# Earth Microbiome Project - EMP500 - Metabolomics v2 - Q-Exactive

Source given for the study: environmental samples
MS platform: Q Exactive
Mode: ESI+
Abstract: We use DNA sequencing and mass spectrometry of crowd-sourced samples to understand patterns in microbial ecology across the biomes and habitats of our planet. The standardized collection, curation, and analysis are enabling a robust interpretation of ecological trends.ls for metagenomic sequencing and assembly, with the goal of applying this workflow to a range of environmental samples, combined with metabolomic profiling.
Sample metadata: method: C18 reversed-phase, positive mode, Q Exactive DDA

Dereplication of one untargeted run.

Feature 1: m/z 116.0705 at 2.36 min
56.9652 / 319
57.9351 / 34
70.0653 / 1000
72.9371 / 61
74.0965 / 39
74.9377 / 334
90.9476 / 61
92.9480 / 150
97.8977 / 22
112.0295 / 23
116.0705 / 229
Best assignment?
C5H9NO2, seen as [M+H]+; assigned to Proline, O=C(O)C1CCCN1. Likely class: Carboxylic acids and derivatives. Confidence 0.90.
Assigned peaks: 70.0653 C4H8N+ pyrrolinium (proline/pyrrolidine immonium); 116.0705 C5H10NO2+ (precursor)
Chance of each structure for C5H9NO2 [M+H]+: Proline, O=C(O)C1CCCN1 (90%); not listed (10%)

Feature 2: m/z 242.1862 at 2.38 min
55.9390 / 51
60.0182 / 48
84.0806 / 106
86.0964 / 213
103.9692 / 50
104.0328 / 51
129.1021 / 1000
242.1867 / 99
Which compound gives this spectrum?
The ion is C12H24N3O2+. Likely class: Carboxylic acids and derivatives. Confidence 0.98.
Assigned peaks: 84.0806 C5H10N+; 86.0964 C5H12N+; 129.1021 C6H13N2O+; 242.1867 C12H24N3O2+ (precursor)
Chance of each structure: isoleucyl-lysine, CCC(C)C(N)C(=O)NC(CCCCN)C(=O)O as [M+H-H2O]+ (6%); 3-(4-aminobutyl)-6-(2-methylpropyl)piperazine-2,5-dione, CC(C)CC1NC(=O)C(CCCCN)NC1=O as [M+H]+ (6%); not listed (88%)

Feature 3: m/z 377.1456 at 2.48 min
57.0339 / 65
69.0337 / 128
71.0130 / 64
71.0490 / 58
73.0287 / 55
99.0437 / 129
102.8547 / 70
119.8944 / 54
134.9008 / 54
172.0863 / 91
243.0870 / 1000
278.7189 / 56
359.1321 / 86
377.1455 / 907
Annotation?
C17H20N4O6, seen as [M+H]+. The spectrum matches Riboflavin, Cc1cc2nc3c(=O)[nH]c(=O)nc-3n(CC(O)C(O)C(O)CO)c2cc1C (MSI level 2). Belongs to Organoheterocyclic compounds > Pteridines and derivatives.
Assigned peaks: 57.0339 C3H5O+; 69.0337 C4H5O+; 71.0130 C3H3O2+; 71.0490 C4H7O+; 73.0287 C3H5O2+; 99.0437 C5H7O2+; 172.0863 C10H10N3+; 377.1455 C17H21N4O6+ (precursor)

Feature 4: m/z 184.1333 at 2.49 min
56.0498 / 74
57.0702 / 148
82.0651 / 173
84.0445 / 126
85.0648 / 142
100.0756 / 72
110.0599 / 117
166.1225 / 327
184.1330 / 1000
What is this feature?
The ion is C10H18NO2+. Confidence 0.98.
Assigned peaks: 56.0498 C3H6N+; 57.0702 C4H9+; 82.0651 C5H8N+; 84.0445 C4H6NO+; 85.0648 C5H9O+; 100.0756 C5H10NO+; 110.0599 C6H8NO+; 166.1225 C10H16NO+; 184.1330 C10H18NO2+ (precursor)
Chance of each structure for C10H17NO2 [M+H]+: CCCCC(=O)C=CC=NCCO (in silico) (14%); not listed (86%)

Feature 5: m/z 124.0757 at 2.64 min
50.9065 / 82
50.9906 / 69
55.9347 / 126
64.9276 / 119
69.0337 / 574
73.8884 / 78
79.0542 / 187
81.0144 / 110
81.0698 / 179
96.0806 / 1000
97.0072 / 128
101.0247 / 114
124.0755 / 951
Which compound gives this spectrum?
The ion is C7H10NO+. Confidence 1.00.
Assigned peaks: 69.0337 C4H5O+; 79.0542 C6H7+; 81.0698 C6H9+; 96.0806 C6H10N+; 124.0755 C7H10NO+ (precursor)
